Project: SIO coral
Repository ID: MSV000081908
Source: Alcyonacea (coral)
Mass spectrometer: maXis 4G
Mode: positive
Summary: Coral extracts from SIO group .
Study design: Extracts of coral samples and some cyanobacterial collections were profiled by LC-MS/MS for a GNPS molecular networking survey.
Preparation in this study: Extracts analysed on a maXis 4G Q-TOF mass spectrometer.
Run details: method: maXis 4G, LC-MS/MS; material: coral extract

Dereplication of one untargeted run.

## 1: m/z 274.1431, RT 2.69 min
Mz = 174.0909, intensity = 17, annotation = C11H12NO+
Mz = 182.0956, intensity = 5, annotation = C13H12N+ (loss of C3H8O3)
Mz = 185.0843, intensity = 5
Mz = 186.0901, intensity = 14, annotation = C12H12NO+ (loss of C4H8O2)
Mz = 188.0656, intensity = 4
Mz = 196.0772, intensity = 5
Mz = 197.1146, intensity = 7
Mz = 199.0629, intensity = 9
Mz = 202.0852, intensity = 98, annotation = C12H12NO2+ (loss of C4H8O)
Mz = 203.0907, intensity = 19
Mz = 212.0698, intensity = 6, annotation = C13H10NO2+ (loss of C3H10O)
Mz = 214.0860, intensity = 22, annotation = C13H12NO2+ (loss of C3H8O)
Mz = 215.0887, intensity = 5
Mz = 216.0979, intensity = 5
Mz = 228.1012, intensity = 11, annotation = C14H14NO2+ (loss of C2H6O)
Mz = 229.1073, intensity = 14
Mz = 232.0932, intensity = 5
Mz = 242.0797, intensity = 8
Mz = 257.1027, intensity = 52
Mz = 258.1067, intensity = 25
Mz = 259.1190, intensity = 81, annotation = C15H17NO3+•
Mz = 260.1234, intensity = 7
Mz = 272.1275, intensity = 49
Mz = 274.1425, intensity = 100, annotation = C16H20NO3+ precursor
Interpretation: Ion formula C16H20NO3+; adduct and structure open.

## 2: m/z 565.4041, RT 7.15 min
Mz = 105.0704, intensity = 30, annotation = C8H9+
Mz = 107.0848, intensity = 31, annotation = C8H11+
Mz = 117.0677, intensity = 37
Mz = 119.0854, intensity = 88, annotation = C9H11+
Mz = 121.1005, intensity = 99, annotation = C9H13+
Mz = 131.0843, intensity = 45, annotation = C10H11+
Mz = 133.1012, intensity = 43, annotation = C10H13+
Mz = 135.1166, intensity = 56, annotation = C10H15+
Mz = 143.0868, intensity = 28
Mz = 145.1021, intensity = 52
Mz = 157.0990, intensity = 69
Mz = 158.1050, intensity = 21
Mz = 159.1158, intensity = 70, annotation = C12H15+
Mz = 169.0992, intensity = 38
Mz = 171.1148, intensity = 39
Mz = 173.1318, intensity = 39, annotation = C13H17+
Mz = 175.1509, intensity = 22
Mz = 183.1161, intensity = 41, annotation = C14H15+
Mz = 185.1315, intensity = 29, annotation = C14H17+
Mz = 187.1468, intensity = 25, annotation = C14H19+
Mz = 193.1009, intensity = 21, annotation = C15H13+
Mz = 196.1220, intensity = 24
Mz = 197.1317, intensity = 46, annotation = C15H17+
Mz = 207.1136, intensity = 31
Mz = 209.1314, intensity = 29, annotation = C16H17+
Mz = 211.1097, intensity = 36
Mz = 211.1449, intensity = 25
Mz = 245.1336, intensity = 22
Mz = 246.1354, intensity = 34
Mz = 249.1644, intensity = 29
Mz = 261.1610, intensity = 25
Mz = 278.1981, intensity = 20
Mz = 383.2770, intensity = 22
Mz = 411.2684, intensity = 27, annotation = C30H35O+
Mz = 443.2900, intensity = 24
Mz = 565.4042, intensity = 100, annotation = C40H53O2+ precursor
Interpretation: Ion formula C40H53O2+; adduct and structure open. Class: Prenol lipids.

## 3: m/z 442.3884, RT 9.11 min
Mz = 97.1024, intensity = 5
Mz = 99.0451, intensity = 6
Mz = 100.0380, intensity = 5, annotation = C4H6NO2+
Mz = 105.0747, intensity = 7
Mz = 107.0855, intensity = 7, annotation = C8H11+
Mz = 109.1015, intensity = 11, annotation = C8H13+
Mz = 111.1161, intensity = 7, annotation = C8H15+
Mz = 118.0511, intensity = 5
Mz = 120.0868, intensity = 9
Mz = 123.1194, intensity = 5
Mz = 127.0410, intensity = 9
Mz = 133.0999, intensity = 5, annotation = C10H13+
Mz = 135.1193, intensity = 5
Mz = 137.1331, intensity = 7
Mz = 141.0551, intensity = 5, annotation = C7H9O3+
Mz = 165.0931, intensity = 5
Mz = 193.1199, intensity = 7
Mz = 221.1514, intensity = 5
Mz = 225.1485, intensity = 5, annotation = C13H21O3+
Mz = 235.2485, intensity = 5
Mz = 295.2208, intensity = 6
Mz = 305.3144, intensity = 10
Mz = 323.3282, intensity = 8, annotation = C22H43O+
Mz = 324.3303, intensity = 5
Mz = 347.3351, intensity = 7
Mz = 351.2911, intensity = 5
Mz = 354.3666, intensity = 6
Mz = 361.3486, intensity = 5
Mz = 389.3401, intensity = 32, annotation = C26H45O2+ (loss of 2 H2O + NH3)
Mz = 390.3424, intensity = 8
Mz = 406.3660, intensity = 8, annotation = C26H48NO2+ (loss of 2 H2O)
Mz = 407.3512, intensity = 58, annotation = C26H47O3+ (loss of H2O + NH3)
Mz = 408.3528, intensity = 18
Mz = 424.3772, intensity = 100, annotation = C26H50NO3+ (loss of H2O)
Mz = 425.3814, intensity = 25
Mz = 442.3874, intensity = 28, annotation = C26H52NO4+ precursor
Interpretation: Ion formula C26H52NO4+; adduct and structure open.
